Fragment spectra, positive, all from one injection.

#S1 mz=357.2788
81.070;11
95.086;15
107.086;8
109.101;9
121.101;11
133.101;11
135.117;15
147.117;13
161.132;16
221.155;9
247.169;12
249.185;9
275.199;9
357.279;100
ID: Composition C24H37O2+; not identified further. Retention time: 4.9 min.
Peak formulas, by exact mass: 357.279 precursor; 275.199 C18H27O2+ loss of C6H10; 249.185 C16H25O2+; 247.169 C16H23O2+; 221.155 C14H21O2+; 161.132 C12H17+; 147.117 C11H15+; 135.117 C10H15+; 133.101 C10H13+; 121.101 C9H13+; 109.101 C8H13+; 107.086 C8H11+; 95.086 C7H11+; 81.070 C6H9+

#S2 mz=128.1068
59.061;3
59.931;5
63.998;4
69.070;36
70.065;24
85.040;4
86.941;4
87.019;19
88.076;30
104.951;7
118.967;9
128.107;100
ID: Composition C7H14NO+; not identified further. Retention time: 9.2 min.
Peak formulas, by exact mass: 128.107 precursor; 88.076 C4H10NO+ loss of C3H4; 70.065 C4H8N+ loss of C3H6O; 69.070 C5H9+ loss of C2H5NO
Chance of each structure for C7H13NO [M+H]+: 1-acetylpiperidine, CC(=O)N1CCCCC1, p=0.13; none of these, p=0.87

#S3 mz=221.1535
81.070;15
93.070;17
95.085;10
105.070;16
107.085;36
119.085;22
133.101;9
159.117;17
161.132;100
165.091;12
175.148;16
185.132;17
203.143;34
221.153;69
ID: Composition C14H21O2+; not identified further. Retention time: 5.7 min.
Peak formulas, by exact mass: 221.153 precursor; 203.143 C14H19O+ loss of H2O; 185.132 C14H17+ loss of 2 H2O; 175.148 C13H19+ loss of CH2O2; 165.091 C10H13O2+ loss of C4H8; 161.132 C12H17+ loss of C2H4O2; 159.117 C12H15+ loss of C2H6O2; 133.101 C10H13+ loss of C4H8O2; 119.085 C9H11+; 107.085 C8H11+; 105.070 C8H9+; 95.085 C7H11+; 93.070 C7H9+; 81.070 C6H9+

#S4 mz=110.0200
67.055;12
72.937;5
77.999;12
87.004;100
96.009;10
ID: No confident match or formula. Retention time: 5.2 min.

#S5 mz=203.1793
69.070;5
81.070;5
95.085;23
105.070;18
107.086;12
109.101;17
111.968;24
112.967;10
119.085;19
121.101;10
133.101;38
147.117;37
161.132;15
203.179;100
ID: Composition C15H23+; not identified further. Retention time: 7.5 min.
Peak formulas, by exact mass: 203.179 precursor; 161.132 C12H17+ loss of C3H6; 147.117 C11H15+ loss of C4H8; 133.101 C10H13+ loss of C5H10; 121.101 C9H13+ loss of C6H10; 119.085 C9H11+ loss of C6H12; 109.101 C8H13+ loss of C7H10; 107.086 C8H11+ loss of C7H12; 105.070 C8H9+ loss of C7H14; 95.085 C7H11+; 81.070 C6H9+; 69.070 C5H9+

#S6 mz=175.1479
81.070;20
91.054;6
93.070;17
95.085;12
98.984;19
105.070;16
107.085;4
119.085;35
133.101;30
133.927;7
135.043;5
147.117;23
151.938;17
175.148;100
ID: Composition C13H19+; not identified further. Retention time: 5.3 min.
Peak formulas, by exact mass: 175.148 precursor; 147.117 C11H15+ loss of C2H4; 133.101 C10H13+ loss of C3H6; 119.085 C9H11+ loss of C4H8; 107.085 C8H11+ loss of C5H8; 105.070 C8H9+ loss of C5H10; 95.085 C7H11+ loss of C6H8; 93.070 C7H9+ loss of C6H10; 91.054 C7H7+ loss of C6H12; 81.070 C6H9+ loss of C7H10
Chance of each structure for C13H20O [M+H-H2O]+: 2,5,5-trimethyl-1,3,6,7-tetrahydronaphthalen-2-ol, CC1(O)CC=C2C(=CCCC2(C)C)C1, p=0.12; CC1=CC2=CC(O)CC(C)(C)C2CC1 (in silico), p=0.03; none of these, p=0.85

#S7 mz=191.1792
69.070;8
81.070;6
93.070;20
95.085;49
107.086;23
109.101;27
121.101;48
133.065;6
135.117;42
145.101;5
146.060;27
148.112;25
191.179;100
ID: Composition C14H23+; not identified further. Retention time: 5.4 min.
Peak formulas, by exact mass: 191.179 precursor; 135.117 C10H15+ loss of C4H8; 121.101 C9H13+ loss of C5H10; 109.101 C8H13+ loss of C6H10; 107.086 C8H11+ loss of C6H12; 95.085 C7H11+ loss of C7H12; 93.070 C7H9+ loss of C7H14; 81.070 C6H9+; 69.070 C5H9+

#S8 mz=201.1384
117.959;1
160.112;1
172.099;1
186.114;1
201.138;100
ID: Composition C13H17N2+; not identified further. Retention time: 8.9 min.
Peak formulas, by exact mass: 201.138 precursor; 172.099 C11H12N2+•; 160.112 C11H14N+ loss of C2H3N

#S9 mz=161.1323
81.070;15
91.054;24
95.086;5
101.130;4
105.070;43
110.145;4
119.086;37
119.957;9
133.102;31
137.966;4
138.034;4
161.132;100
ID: Composition C12H17+; not identified further. Retention time: 5.0 min.
Peak formulas, by exact mass: 161.132 precursor; 133.102 C10H13+ loss of C2H4; 119.086 C9H11+ loss of C3H6; 105.070 C8H9+ loss of C4H8; 95.086 C7H11+ loss of C5H6; 91.054 C7H7+ loss of C5H10; 81.070 C6H9+ loss of C6H8

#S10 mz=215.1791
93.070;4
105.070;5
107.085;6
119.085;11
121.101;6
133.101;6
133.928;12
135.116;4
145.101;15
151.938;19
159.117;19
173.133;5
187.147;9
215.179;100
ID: Composition C16H23+; not identified further. Retention time: 5.3 min.
Peak formulas, by exact mass: 215.179 precursor; 187.147 C14H19+ loss of C2H4; 173.133 C13H17+ loss of C3H6; 159.117 C12H15+ loss of C4H8; 145.101 C11H13+ loss of C5H10; 135.116 C10H15+ loss of C6H8; 133.101 C10H13+ loss of C6H10; 121.101 C9H13+ loss of C7H10; 119.085 C9H11+ loss of C7H12; 107.085 C8H11+; 105.070 C8H9+; 93.070 C7H9+

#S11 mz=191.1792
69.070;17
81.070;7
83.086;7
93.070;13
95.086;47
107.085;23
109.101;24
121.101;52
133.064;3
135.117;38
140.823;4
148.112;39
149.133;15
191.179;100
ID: Composition C14H23+; not identified further. Retention time: 7.6 min.
Peak formulas, by exact mass: 191.179 precursor; 149.133 C11H17+ loss of C3H6; 135.117 C10H15+ loss of C4H8; 121.101 C9H13+ loss of C5H10; 109.101 C8H13+ loss of C6H10; 107.085 C8H11+ loss of C6H12; 95.086 C7H11+ loss of C7H12; 93.070 C7H9+ loss of C7H14; 83.086 C6H11+; 81.070 C6H9+; 69.070 C5H9+

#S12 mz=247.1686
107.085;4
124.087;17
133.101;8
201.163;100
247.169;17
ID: C16H23O2+; most likely C16H22O2 as [M+H]+. No structure assigned. Retention time: 7.6 min.
Peak formulas, by exact mass: 247.169 precursor; 201.163 C15H21+ loss of CH2O2; 133.101 C10H13+; 107.085 C8H11+
Chance of each structure for C16H22O2 [M+H]+: 2-[4-[(1R,2R)-2-methylcyclohexyl]phenyl]propanoic acid, CC(C(=O)O)c1ccc(C2CCCCC2C)cc1, p=0.12; none of these, p=0.88

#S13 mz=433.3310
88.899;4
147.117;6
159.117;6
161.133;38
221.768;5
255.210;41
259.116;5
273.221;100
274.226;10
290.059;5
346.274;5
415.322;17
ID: Composition C27H45O4+; not identified further. Retention time: 6.6 min.
Peak formulas, by exact mass: 415.322 C27H43O3+ loss of H2O; 273.221 C19H29O+; 255.210 C19H27+; 161.133 C12H17+; 159.117 C12H15+; 147.117 C11H15+

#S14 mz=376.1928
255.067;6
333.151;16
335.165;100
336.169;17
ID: No confident match or formula. Retention time: 7.9 min.

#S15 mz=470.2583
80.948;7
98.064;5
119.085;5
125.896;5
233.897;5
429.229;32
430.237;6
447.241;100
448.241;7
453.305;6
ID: Unassigned. Retention time: 5.3 min.

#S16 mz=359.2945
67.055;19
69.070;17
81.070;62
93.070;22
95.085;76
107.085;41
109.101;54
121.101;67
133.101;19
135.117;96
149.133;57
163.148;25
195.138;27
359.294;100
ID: Putatively Lithocholic acid (C24H40O3, [M+H-H2O]+): C12CCC3(C)C(C(C)CCC(=O)O)CCC3C1CCC1CC(O)CCC12C. Retention time: 6.6 min.
Peak formulas, by exact mass: 359.294 precursor; 195.138 C12H19O2+; 163.148 C12H19+; 149.133 C11H17+; 135.117 C10H15+; 133.101 C10H13+; 121.101 C9H13+; 109.101 C8H13+; 107.085 C8H11+; 95.085 C7H11+; 93.070 C7H9+; 81.070 C6H9+; 69.070 C5H9+; 67.055 C5H7+

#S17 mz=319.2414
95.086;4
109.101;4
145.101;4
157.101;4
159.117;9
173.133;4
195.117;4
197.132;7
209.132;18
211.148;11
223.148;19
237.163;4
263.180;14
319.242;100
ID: Composition C24H31+; not identified further. Another ion of the same compound would help confirm this. Retention time: 4.7 min.
Peak formulas, by exact mass: 319.242 precursor; 263.180 C20H23+ loss of C4H8; 237.163 C18H21+ loss of C6H10; 223.148 C17H19+ loss of C7H12; 211.148 C16H19+; 209.132 C16H17+; 197.132 C15H17+; 195.117 C15H15+; 173.133 C13H17+; 159.117 C12H15+; 157.101 C12H13+; 145.101 C11H13+; 109.101 C8H13+; 95.086 C7H11+

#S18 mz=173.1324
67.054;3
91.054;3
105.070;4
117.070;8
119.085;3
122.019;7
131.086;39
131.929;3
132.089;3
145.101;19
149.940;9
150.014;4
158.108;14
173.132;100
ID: Composition C13H17+; not identified further. Retention time: 4.7 min.
Peak formulas, by exact mass: 173.132 precursor; 158.108 C12H14+•; 145.101 C11H13+ loss of C2H4; 131.086 C10H11+ loss of C3H6; 119.085 C9H11+ loss of C4H6; 117.070 C9H9+ loss of C4H8; 105.070 C8H9+ loss of C5H8; 91.054 C7H7+ loss of C6H10; 67.054 C5H7+
Chance of each structure for C13H18O [M+H-H2O]+: 4,6,7-trimethyl-1,2,3,4-tetrahydronaphthalen-1-ol, Cc1cc2c(cc1C)C(O)CCC2C, p=0.10; 2,2,4,7-tetramethyl-1,3-dihydroinden-1-ol, Cc1ccc(C)c2c1CC(C)(C)C2O, p=0.04; none of these, p=0.86

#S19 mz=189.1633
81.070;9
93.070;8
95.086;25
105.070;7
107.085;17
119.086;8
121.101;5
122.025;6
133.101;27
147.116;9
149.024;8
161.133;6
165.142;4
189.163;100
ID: Composition C14H21+; not identified further. Retention time: 5.3 min.
Peak formulas, by exact mass: 189.163 precursor; 161.133 C12H17+ loss of C2H4; 147.116 C11H15+ loss of C3H6; 133.101 C10H13+ loss of C4H8; 121.101 C9H13+ loss of C5H8; 119.086 C9H11+ loss of C5H10; 107.085 C8H11+ loss of C6H10; 105.070 C8H9+ loss of C6H12; 95.086 C7H11+ loss of C7H10; 93.070 C7H9+ loss of C7H12; 81.070 C6H9+

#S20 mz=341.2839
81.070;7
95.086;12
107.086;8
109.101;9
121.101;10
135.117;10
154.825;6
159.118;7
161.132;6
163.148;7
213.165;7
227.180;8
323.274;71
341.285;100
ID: Composition C24H37O+; not identified further. Class: Steroids and steroid derivatives. Retention time: 6.6 min.
Peak formulas, by exact mass: 341.285 precursor; 323.274 C24H35+ loss of H2O; 227.180 C17H23+; 163.148 C12H19+; 161.132 C12H17+; 159.118 C12H15+; 135.117 C10H15+; 121.101 C9H13+; 109.101 C8H13+; 107.086 C8H11+; 95.086 C7H11+; 81.070 C6H9+

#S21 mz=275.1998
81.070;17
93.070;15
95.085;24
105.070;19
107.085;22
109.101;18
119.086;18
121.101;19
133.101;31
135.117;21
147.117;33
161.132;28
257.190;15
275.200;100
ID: Composition C18H27O2+; not identified further. Retention time: 5.7 min.
Peak formulas, by exact mass: 275.200 precursor; 257.190 C18H25O+ loss of H2O; 161.132 C12H17+; 147.117 C11H15+; 135.117 C10H15+; 133.101 C10H13+; 121.101 C9H13+; 119.086 C9H11+; 109.101 C8H13+; 107.085 C8H11+; 105.070 C8H9+; 95.085 C7H11+; 93.070 C7H9+; 81.070 C6H9+

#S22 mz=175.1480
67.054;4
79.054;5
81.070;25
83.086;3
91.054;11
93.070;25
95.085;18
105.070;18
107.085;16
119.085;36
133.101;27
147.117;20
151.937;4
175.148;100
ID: Composition C13H19+; not identified further. Retention time: 5.1 min.
Peak formulas, by exact mass: 175.148 precursor; 147.117 C11H15+ loss of C2H4; 133.101 C10H13+ loss of C3H6; 119.085 C9H11+ loss of C4H8; 107.085 C8H11+ loss of C5H8; 105.070 C8H9+ loss of C5H10; 95.085 C7H11+ loss of C6H8; 93.070 C7H9+ loss of C6H10; 91.054 C7H7+ loss of C6H12; 83.086 C6H11+ loss of C7H8; 81.070 C6H9+ loss of C7H10; 79.054 C6H7+ loss of C7H12; 67.054 C5H7+

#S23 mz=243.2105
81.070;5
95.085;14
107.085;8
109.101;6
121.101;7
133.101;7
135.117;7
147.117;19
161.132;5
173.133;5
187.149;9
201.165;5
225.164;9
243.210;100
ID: Composition C18H27+; not identified further. Retention time: 5.4 min.
Peak formulas, by exact mass: 243.210 precursor; 187.149 C14H19+ loss of C4H8; 173.133 C13H17+ loss of C5H10; 161.132 C12H17+ loss of C6H10; 147.117 C11H15+ loss of C7H12; 135.117 C10H15+; 133.101 C10H13+; 121.101 C9H13+; 109.101 C8H13+; 107.085 C8H11+; 95.085 C7H11+; 81.070 C6H9+

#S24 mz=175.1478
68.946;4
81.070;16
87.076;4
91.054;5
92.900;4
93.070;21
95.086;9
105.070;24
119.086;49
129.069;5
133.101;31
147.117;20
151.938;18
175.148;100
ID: Composition C13H19+; not identified further. Retention time: 5.0 min.
Peak formulas, by exact mass: 175.148 precursor; 147.117 C11H15+ loss of C2H4; 133.101 C10H13+ loss of C3H6; 119.086 C9H11+ loss of C4H8; 105.070 C8H9+ loss of C5H10; 95.086 C7H11+ loss of C6H8; 93.070 C7H9+ loss of C6H10; 91.054 C7H7+ loss of C6H12; 81.070 C6H9+ loss of C7H10

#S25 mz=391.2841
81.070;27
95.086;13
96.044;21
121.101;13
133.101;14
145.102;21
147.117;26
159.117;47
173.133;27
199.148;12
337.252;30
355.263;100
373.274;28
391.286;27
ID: Composition C24H39O4+; not identified further. Retention time: 4.8 min.
Peak formulas, by exact mass: 391.286 precursor; 373.274 C24H37O3+ loss of H2O; 355.263 C24H35O2+ loss of 2 H2O; 337.252 C24H33O+ loss of 3 H2O; 199.148 C15H19+; 173.133 C13H17+; 159.117 C12H15+; 147.117 C11H15+; 145.102 C11H13+; 133.101 C10H13+; 121.101 C9H13+; 95.086 C7H11+; 81.070 C6H9+

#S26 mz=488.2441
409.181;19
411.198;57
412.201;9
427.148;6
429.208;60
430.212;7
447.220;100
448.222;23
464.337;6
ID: Not annotated. Retention time: 5.1 min.

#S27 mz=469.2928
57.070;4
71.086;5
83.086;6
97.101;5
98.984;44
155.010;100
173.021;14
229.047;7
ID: [M+H]+ of LPG O-16:1, C22H45O8P. Retention time: 6.6 min.
Peak formulas, by exact mass: 229.047 C6H14O7P+; 173.021 C3H10O6P+; 155.010 C3H8O5P+; 98.984 H4O4P+; 97.101 C7H13+; 83.086 C6H11+; 71.086 C5H11+; 57.070 C4H9+

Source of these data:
Source: Rattus norvegicus
Mass spectrometer: Q Exactive
Study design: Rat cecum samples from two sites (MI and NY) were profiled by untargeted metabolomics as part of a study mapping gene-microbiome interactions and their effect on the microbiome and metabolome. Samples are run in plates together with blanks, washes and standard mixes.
Setting: site MI
Method: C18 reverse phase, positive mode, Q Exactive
Material: cecum
Extract: 50% MeOH
Title: CMI - SEED - Cecum Metabolomics
